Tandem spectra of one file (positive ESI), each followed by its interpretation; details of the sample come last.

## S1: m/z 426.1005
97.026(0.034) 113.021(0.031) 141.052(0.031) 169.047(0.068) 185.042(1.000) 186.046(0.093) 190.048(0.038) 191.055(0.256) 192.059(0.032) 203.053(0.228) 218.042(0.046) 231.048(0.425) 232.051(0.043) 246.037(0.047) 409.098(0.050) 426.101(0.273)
Likely formula C16H21NO11 ([M+Na]+, ion C16H21NNaO11+). Elutes at 120 s.
Candidates for C16H21NO11 [M+Na]+, with the chance of each: COc1ccc2c(c1OC)OC(OC1OC(CO)C(O)C(O)C1O)C(=O)N2O: 46%; COc1ccc2c(c1)OC(O)(C1(O)C(O)OC(CO)C(O)C1O)C(=O)N2OC: 5%; COc1cc2c(cc1OC)N(O)C(=O)C(OC1OC(CO)C(O)C(O)C1O)O2 (in silico): 4%; COc1c(CO)ccc2c1OC(OC1OC(CO)C(O)C(O)C1O)C(=O)N2O: 4%; not listed: 41%

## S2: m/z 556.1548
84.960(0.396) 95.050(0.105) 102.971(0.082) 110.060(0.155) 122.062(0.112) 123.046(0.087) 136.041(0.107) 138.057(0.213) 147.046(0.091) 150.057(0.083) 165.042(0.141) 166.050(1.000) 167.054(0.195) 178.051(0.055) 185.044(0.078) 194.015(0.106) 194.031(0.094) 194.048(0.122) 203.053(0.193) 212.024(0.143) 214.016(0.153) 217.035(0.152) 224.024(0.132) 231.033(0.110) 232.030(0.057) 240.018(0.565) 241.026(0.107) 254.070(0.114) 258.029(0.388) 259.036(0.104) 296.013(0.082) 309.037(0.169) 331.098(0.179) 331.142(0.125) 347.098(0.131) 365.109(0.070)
No confident match or formula. Elutes at 127 s.

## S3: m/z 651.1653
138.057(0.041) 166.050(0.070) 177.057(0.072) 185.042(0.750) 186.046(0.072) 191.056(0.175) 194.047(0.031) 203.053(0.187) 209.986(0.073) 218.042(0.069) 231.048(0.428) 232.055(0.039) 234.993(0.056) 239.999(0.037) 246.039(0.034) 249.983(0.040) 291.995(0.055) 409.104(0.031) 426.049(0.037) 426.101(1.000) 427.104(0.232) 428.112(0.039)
Not annotated. Elutes at 124 s.

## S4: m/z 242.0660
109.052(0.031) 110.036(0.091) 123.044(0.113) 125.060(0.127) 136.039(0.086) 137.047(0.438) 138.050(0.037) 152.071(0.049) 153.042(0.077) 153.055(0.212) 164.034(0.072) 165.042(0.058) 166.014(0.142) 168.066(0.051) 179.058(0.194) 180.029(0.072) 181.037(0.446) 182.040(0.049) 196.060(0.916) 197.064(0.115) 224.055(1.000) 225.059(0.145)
The ion is C10H12NO6+. Elutes at 119 s.

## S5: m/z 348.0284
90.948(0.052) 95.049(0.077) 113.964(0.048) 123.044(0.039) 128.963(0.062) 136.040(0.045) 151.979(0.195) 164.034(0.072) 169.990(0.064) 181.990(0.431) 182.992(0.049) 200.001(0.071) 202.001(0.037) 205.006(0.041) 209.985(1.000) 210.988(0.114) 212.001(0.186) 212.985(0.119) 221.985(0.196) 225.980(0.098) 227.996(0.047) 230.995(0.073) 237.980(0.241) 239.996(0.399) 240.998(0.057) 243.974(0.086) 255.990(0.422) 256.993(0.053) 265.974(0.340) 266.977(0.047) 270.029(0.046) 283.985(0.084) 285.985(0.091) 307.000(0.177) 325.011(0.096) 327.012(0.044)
No annotation. Elutes at 129 s.

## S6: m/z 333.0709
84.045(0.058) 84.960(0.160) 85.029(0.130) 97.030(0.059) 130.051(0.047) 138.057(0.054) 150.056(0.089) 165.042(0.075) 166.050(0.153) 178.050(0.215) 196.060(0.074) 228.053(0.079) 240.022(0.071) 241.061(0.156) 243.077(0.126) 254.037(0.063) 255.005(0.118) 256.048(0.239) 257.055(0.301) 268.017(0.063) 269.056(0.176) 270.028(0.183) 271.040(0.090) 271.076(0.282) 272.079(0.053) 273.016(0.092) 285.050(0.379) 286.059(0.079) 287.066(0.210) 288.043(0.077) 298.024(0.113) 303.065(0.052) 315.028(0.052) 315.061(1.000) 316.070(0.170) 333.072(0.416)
Likely formula C15H12N2O7 ([M+H]+, ion C15H13N2O7+). Elutes at 124 s.

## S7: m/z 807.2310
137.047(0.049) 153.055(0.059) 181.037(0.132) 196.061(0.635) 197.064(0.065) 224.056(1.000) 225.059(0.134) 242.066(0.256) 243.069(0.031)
The ion is C32H43N2O22+. Elutes at 121 s.
Candidates for C16H21NO11 [2M+H]+, with the chance of each: COc1ccc2c(c1OC)OC(OC1OC(CO)C(O)C(O)C1O)C(=O)N2O: 30%; not listed: 70%

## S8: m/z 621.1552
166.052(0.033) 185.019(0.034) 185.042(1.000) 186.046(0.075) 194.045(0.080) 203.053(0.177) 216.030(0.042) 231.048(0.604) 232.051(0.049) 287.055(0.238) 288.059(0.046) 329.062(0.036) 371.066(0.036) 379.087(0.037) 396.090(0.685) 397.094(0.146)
Not annotated. Elutes at 124 s.

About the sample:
Source: Zea mays
MS platform: Q-Exactive
Preparation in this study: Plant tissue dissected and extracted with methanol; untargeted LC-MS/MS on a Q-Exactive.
Treatment: untreated control
Material: corn plant tissue
Extract: methanol
Title: Corn-Bacillus Interaction V
Repository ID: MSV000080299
